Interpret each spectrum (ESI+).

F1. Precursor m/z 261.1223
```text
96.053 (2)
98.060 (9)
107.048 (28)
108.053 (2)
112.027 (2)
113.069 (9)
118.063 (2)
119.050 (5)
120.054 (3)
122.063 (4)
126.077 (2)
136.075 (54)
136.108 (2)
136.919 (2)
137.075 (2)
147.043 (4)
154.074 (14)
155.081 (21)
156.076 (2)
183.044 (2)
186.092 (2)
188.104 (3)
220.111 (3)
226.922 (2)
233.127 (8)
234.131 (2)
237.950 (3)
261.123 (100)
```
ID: Formula C14H16N2O3, ion [M+H]+. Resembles cyclo(tyrosyl-prolyl) (O=C1C(Cc2ccc(O)cc2)N=C(O)C2CCCN12) but not peak for peak; possibly an isomer. RT = 2.0 min.
Peak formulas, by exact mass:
- 261.123 C14H17N2O3+ precursor
- 233.127 C13H17N2O2+ (CO lost)
- 155.081 C7H11N2O2+ (C7H6O lost)
- 147.043 C9H7O2+ (C5H10N2O lost)
- 136.075 C8H10NO+ (C6H7NO2 lost)
- 119.050 C8H7O+ (C6H10N2O2 lost)
- 118.063 C8H8N+ (C6H9NO3 lost)
- 113.069 C5H9N2O+ (C9H8O2 lost)
- 107.048 C7H7O+ (C7H10N2O2 lost)
- 98.060 C5H8NO+ (C9H9NO2 lost)

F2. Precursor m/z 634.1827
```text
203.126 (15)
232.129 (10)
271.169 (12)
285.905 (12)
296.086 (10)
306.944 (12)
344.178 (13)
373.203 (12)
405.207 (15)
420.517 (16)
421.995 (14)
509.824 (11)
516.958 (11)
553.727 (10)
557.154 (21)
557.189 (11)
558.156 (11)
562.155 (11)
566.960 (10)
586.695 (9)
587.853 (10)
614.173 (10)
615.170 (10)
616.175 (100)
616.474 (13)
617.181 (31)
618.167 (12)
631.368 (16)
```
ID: Ion C31H38BrFNO7+; neutral C31H37BrFNO7, RDBE 13; structure open. RT = 7.9 min.
Peak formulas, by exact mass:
- 616.175 C31H36BrFNO6+ (H2O lost)
- 614.173 C31H37BrNO7+ (HF lost)
- 557.189 C30H38BrO5+ (CFNO2 lost)
- 344.178 C24H23FN+
- 306.944 C9H8BrO7+
- 203.126 C10H19O4+

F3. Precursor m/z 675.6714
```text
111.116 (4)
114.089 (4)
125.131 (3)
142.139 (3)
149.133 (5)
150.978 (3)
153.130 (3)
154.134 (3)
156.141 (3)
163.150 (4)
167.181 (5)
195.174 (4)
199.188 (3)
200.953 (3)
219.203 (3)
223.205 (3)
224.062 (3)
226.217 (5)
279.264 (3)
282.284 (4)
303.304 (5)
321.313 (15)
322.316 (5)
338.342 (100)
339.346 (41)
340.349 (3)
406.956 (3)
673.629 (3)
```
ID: Ion formula C44H87N2O2+; adduct and structure open. Likely class: Fatty Acyls. RT = 13.3 min.
Peak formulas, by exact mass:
- 338.342 C22H44NO+
- 321.313 C22H41O+
- 303.304 C22H39+
- 226.217 C14H28NO+
- 167.181 C12H23+
- 149.133 C11H17+
- 114.089 C6H12NO+
- 111.116 C8H15+

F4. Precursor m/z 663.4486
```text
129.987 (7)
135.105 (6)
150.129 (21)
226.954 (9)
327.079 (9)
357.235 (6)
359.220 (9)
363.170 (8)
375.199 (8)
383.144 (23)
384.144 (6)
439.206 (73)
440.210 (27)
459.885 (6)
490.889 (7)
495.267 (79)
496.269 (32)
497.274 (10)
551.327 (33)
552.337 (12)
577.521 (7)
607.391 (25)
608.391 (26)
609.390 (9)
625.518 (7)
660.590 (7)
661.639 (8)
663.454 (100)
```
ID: [M+H]+ of C42H63O4P. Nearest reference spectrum Tris(2,4-di-tert-butylphenyl)phosphate, CC(C)(C)c1ccc(OP(=O)(Oc2ccc(C(C)(C)C)cc2C(C)(C)C)Oc2ccc(C(C)(C)C)cc2C(C)(C)C)c(C(C)(C)C)c1; the fit is partial, so an isomer is as likely. RT = 13.5 min.
Peak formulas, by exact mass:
- 663.454 C42H64O4P+ precursor
- 607.391 C38H56O4P+ (C4H8 lost)
- 551.327 C34H48O4P+ (C8H16 lost)
- 495.267 C30H40O4P+ (C12H24 lost)
- 439.206 C26H32O4P+
- 383.144 C22H24O4P+

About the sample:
Sample origin: Streptococcus sp. C150
MS platform: maXis
Material: biofilm extract
Project: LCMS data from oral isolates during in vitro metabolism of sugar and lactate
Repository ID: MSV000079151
